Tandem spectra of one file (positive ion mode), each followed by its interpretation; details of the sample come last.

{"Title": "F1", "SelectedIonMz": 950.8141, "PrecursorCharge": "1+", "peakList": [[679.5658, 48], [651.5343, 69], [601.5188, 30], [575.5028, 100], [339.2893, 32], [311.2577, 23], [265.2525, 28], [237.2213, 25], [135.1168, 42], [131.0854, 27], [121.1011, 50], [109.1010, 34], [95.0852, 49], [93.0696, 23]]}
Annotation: Peaks explained: 679.5658 C45H75O4+, 651.5343 C43H71O4+, 575.5028 C37H67O4+, 135.1168 C10H15+, 121.1011 C9H13+, 95.0852 C7H11+. triacylglycerol; TG 58:7; C61H104O6; [M+NH4]+. Only the total of carbons and double bonds is known. Retention 27.4 min.

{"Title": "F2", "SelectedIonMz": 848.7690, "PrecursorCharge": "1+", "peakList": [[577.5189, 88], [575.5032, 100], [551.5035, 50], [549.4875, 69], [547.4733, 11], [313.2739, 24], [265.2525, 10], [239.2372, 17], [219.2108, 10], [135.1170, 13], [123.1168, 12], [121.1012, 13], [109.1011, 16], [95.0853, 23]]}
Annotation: [M+NH4]+ of TG 50:2, C53H98O6 (rule-based lipid annotation). Sum composition; the individual chains are not resolved. Retention 27.7 min.

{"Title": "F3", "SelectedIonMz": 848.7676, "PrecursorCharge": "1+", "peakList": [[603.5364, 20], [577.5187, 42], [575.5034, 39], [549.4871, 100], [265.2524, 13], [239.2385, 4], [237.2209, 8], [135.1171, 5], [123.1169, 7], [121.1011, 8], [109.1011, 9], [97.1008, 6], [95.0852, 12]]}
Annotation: Fragments: 577.5187 C37H69O4+, 575.5034 C37H67O4+, 549.4871 C35H65O4+. Level 3: TG 50:2 | C53H98O6 | [M+NH4]+. Retention 27.4 min.

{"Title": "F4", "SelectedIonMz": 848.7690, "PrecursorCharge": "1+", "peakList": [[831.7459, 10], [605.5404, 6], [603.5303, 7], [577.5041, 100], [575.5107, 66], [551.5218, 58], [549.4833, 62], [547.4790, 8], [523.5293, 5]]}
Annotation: Ion formula C53H102NO6+; adduct and structure open. Likely class: Glycerolipids. Confidence 1.00. Retention 27.7 min.

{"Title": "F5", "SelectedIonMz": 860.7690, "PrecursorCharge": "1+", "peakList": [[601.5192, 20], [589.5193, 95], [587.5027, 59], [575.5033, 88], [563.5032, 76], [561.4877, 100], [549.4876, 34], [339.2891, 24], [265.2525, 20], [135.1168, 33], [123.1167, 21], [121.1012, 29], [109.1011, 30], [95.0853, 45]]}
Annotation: triacylglycerol; TG 51:3; C54H98O6; [M+NH4]+. Sum composition; the individual chains are not resolved. Retention 27.4 min.

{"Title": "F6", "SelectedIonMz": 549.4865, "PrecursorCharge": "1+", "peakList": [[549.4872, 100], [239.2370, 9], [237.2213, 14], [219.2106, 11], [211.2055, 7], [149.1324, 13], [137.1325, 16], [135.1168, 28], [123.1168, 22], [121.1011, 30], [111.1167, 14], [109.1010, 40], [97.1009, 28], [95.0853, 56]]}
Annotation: Peaks explained: 121.1011 C9H13+, 109.1010 C8H13+, 95.0853 C7H11+. Ion formula C35H65O4+; adduct and structure open. Likely class: Glycerolipids. Confidence 0.99. Retention 27.6 min.

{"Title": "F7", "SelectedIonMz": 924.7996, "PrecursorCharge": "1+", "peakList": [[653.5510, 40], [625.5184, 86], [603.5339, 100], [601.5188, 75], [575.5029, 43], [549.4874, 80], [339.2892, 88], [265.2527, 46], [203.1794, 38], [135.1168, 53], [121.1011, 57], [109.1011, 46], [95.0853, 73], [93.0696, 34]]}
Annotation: Peaks explained: 625.5184 C41H69O4+, 603.5339 C39H71O4+, 601.5188 C39H69O4+, 549.4874 C35H65O4+, 339.2892 C21H39O3+, 95.0853 C7H11+. triacylglycerol; TG 56:6; C59H102O6; [M+NH4]+. Sum composition; the individual chains are not resolved. Retention 27.4 min.

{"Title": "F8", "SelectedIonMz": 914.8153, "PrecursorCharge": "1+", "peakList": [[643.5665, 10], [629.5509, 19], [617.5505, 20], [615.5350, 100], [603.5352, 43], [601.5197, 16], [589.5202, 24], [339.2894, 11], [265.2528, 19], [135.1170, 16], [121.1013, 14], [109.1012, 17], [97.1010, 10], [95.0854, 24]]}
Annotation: Level 3: TG 55:4 | C58H104O6 | [M+NH4]+. Sum composition; the individual chains are not resolved. Retention 27.8 min.

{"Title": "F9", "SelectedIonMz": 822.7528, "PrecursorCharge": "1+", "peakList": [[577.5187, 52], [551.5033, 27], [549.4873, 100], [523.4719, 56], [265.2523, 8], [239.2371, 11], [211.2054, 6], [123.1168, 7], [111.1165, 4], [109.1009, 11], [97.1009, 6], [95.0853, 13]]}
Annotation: Lipid: TG 48:1 (C51H96O6, [M+NH4]+). Retention 27.5 min.

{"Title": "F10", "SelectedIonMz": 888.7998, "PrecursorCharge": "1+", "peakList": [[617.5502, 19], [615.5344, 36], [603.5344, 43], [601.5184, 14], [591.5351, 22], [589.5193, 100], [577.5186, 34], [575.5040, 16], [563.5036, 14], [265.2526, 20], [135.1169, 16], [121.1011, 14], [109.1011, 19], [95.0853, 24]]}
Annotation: [M+NH4]+ of TG 53:3, C56H102O6 (rule-based lipid annotation). Retention 27.8 min.

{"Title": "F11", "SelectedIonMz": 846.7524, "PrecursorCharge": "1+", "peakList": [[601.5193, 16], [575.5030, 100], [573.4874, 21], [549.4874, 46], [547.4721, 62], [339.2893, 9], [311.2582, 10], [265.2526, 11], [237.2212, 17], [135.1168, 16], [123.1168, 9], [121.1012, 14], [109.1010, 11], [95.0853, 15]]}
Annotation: triacylglycerol; TG 50:3; C53H96O6; [M+NH4]+. Retention 27.1 min.

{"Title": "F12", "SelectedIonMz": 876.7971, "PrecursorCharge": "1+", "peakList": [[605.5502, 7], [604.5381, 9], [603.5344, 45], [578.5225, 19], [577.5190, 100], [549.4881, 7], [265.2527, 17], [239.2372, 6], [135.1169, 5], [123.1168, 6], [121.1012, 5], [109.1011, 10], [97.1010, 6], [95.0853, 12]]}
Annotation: Peaks explained: 603.5344 C39H71O4+, 577.5190 C37H69O4+. Lipid: TG 52:2 (C55H102O6, [M+NH4]+). Retention 27.9 min.

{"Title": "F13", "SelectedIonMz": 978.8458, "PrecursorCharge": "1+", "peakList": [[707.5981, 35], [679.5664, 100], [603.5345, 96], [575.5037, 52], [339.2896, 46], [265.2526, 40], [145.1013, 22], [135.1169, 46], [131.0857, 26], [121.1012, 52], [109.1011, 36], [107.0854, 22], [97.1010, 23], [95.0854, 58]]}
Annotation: Peaks explained: 679.5664 C45H75O4+, 603.5345 C39H71O4+. Lipid: TG 60:7 (C63H108O6, [M+NH4]+). Sum composition; the individual chains are not resolved. Retention 27.8 min.

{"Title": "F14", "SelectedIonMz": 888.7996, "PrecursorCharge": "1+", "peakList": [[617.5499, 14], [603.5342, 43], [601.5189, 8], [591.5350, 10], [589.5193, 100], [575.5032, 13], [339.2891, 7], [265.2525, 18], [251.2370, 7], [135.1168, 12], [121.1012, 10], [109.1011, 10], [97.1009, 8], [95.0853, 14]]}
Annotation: Fragments: 603.5342 C39H71O4+, 589.5193 C38H69O4+, 265.2525 C18H33O+. Level 3: TG 53:3 | C56H102O6 | [M+NH4]+. Retention 27.7 min.

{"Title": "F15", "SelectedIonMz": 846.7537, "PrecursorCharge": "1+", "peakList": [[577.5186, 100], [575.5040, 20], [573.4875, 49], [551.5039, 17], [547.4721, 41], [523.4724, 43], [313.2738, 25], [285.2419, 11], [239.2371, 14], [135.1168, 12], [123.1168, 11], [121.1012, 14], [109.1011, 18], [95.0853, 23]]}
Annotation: Fragment formulas: 577.5186 C37H69O4+, 573.4875 C37H65O4+. [M+NH4]+ of TG 50:3, C53H96O6 (rule-based lipid annotation). Only the total of carbons and double bonds is known. Retention 27.4 min.

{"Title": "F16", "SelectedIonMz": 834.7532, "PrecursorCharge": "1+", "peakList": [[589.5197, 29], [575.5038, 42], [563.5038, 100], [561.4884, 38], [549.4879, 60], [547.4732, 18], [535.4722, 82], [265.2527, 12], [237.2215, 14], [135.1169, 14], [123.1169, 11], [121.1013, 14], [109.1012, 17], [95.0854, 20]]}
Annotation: Lipid: TG 49:2 (C52H96O6, [M+NH4]+). Retention 27.2 min.

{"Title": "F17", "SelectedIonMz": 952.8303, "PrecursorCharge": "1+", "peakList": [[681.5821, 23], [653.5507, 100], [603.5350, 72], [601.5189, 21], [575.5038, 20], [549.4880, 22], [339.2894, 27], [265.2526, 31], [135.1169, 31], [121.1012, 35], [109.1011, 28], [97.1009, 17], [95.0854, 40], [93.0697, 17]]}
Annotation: Level 3: TG 58:6 | C61H106O6 | [M+NH4]+. Sum composition; the individual chains are not resolved. Retention 27.7 min.

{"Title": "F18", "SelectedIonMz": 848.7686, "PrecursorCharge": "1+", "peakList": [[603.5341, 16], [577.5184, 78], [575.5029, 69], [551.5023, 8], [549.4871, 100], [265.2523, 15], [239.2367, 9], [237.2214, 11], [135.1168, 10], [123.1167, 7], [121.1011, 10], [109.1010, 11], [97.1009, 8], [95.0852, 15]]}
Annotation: triacylglycerol; TG 50:2; C53H98O6; [M+NH4]+. Only the total of carbons and double bonds is known. Retention 27.6 min.

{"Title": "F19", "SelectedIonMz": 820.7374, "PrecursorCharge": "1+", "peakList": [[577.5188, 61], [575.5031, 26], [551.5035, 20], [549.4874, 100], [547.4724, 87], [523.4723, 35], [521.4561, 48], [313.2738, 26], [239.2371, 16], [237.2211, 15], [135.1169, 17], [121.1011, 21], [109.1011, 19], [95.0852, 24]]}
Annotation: Fragments: 577.5188 C37H69O4+, 549.4874 C35H65O4+, 547.4724 C35H63O4+. Lipid: TG 48:2 (C51H94O6, [M+NH4]+). Sum composition; the individual chains are not resolved. Retention 27.3 min.

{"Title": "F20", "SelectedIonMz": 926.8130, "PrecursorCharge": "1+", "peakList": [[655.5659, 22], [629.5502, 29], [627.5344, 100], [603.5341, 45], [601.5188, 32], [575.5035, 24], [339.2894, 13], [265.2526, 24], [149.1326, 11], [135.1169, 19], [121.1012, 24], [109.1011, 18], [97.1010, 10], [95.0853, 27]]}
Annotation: [M+NH4]+ of TG 56:5, C59H104O6 (rule-based lipid annotation). Retention 27.6 min.

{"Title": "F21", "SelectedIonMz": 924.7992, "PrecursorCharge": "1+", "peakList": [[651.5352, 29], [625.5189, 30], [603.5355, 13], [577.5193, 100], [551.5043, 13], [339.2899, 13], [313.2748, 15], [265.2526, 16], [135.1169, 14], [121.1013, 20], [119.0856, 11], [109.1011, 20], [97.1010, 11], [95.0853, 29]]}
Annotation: Assigned ions: 651.5352 C43H71O4+, 625.5189 C41H69O4+, 577.5193 C37H69O4+. [M+NH4]+ of TG 56:6, C59H102O6 (rule-based lipid annotation). Sum composition; the individual chains are not resolved. Retention 27.6 min.

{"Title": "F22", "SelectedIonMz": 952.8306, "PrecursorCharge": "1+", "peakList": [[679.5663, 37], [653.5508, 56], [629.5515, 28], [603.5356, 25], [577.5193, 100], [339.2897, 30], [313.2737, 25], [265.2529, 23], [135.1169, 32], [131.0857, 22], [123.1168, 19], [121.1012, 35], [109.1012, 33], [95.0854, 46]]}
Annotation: Fragments: 679.5663 C45H75O4+, 653.5508 C43H73O4+, 577.5193 C37H69O4+, 121.1012 C9H13+, 109.1012 C8H13+, 95.0854 C7H11+. Lipid: TG 58:6 (C61H106O6, [M+NH4]+). Retention 27.9 min.

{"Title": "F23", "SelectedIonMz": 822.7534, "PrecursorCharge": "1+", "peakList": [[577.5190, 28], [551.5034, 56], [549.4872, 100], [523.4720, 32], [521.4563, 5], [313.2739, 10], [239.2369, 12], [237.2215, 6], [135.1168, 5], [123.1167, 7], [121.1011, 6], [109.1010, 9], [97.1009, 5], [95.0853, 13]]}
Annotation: [M+NH4]+ of TG 48:1, C51H96O6 (rule-based lipid annotation). Sum composition; the individual chains are not resolved. Retention 27.6 min.

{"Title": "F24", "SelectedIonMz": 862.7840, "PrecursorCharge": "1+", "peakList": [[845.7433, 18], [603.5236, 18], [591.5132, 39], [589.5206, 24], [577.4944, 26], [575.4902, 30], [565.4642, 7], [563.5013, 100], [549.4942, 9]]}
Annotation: Peaks explained: 589.5206 C38H69O4+, 563.5013 C36H67O4+. Ion formula C54H104NO6+; adduct and structure open. Likely class: Glycerolipids. Confidence 0.97. Retention 27.7 min.

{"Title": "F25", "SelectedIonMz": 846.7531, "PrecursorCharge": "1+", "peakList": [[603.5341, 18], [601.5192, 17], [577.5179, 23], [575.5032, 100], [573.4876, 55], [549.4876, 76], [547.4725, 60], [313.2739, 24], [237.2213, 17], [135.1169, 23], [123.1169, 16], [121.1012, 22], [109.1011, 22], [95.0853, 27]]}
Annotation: Lipid: TG 50:3 (C53H96O6, [M+NH4]+). Sum composition; the individual chains are not resolved. Retention 27.2 min.

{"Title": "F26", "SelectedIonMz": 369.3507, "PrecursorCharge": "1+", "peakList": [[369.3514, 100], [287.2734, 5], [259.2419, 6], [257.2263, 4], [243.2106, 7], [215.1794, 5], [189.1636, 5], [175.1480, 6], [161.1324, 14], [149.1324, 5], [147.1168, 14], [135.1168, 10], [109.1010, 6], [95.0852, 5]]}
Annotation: Fragment formulas: 161.1324 C12H17+, 147.1168 C11H15+. Ion formula C27H45+; adduct and structure open. Confidence 1.00. Retention 27.7 min.

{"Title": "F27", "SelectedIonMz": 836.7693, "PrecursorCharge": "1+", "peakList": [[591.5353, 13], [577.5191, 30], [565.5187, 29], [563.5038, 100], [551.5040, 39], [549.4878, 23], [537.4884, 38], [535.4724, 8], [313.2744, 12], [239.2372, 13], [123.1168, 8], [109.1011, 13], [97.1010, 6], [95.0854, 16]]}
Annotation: triacylglycerol; TG 49:1; C52H98O6; [M+NH4]+. Retention 27.8 min.

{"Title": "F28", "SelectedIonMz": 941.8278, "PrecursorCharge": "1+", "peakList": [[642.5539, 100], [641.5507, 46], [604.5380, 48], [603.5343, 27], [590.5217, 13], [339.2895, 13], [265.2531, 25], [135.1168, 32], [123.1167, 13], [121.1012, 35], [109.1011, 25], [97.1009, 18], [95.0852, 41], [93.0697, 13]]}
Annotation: Best ion formula, uncertain: C59H109N2O6+. This ion alone may not settle the call. Confidence 0.90. Retention 27.9 min.

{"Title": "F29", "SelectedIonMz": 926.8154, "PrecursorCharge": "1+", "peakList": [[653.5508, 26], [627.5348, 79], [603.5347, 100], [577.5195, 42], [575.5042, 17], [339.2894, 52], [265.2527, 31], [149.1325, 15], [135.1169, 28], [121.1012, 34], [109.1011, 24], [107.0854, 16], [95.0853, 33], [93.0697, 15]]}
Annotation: Main product ions: 627.5348 C41H71O4+, 603.5347 C39H71O4+. Level 3: TG 56:5 | C59H104O6 | [M+NH4]+. Retention 27.8 min.

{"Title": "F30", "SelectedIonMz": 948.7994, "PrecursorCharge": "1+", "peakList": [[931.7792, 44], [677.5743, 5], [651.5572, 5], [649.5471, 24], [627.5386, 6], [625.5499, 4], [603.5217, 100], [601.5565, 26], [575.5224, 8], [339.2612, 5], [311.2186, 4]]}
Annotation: Ion formula C61H106NO6+; adduct and structure open. Confidence 0.93. Retention 27.2 min.

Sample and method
Organism or sample type: Homo sapiens
Acquired on: LTQ Orbitrap Velos
Sample metadata: time: 24 h post infection; strain: Huh7 cell line; method: positive ion mode lipidomics, LC-MS/MS; material: cultured cells (lipid extract); treatment: mock infection
Dataset: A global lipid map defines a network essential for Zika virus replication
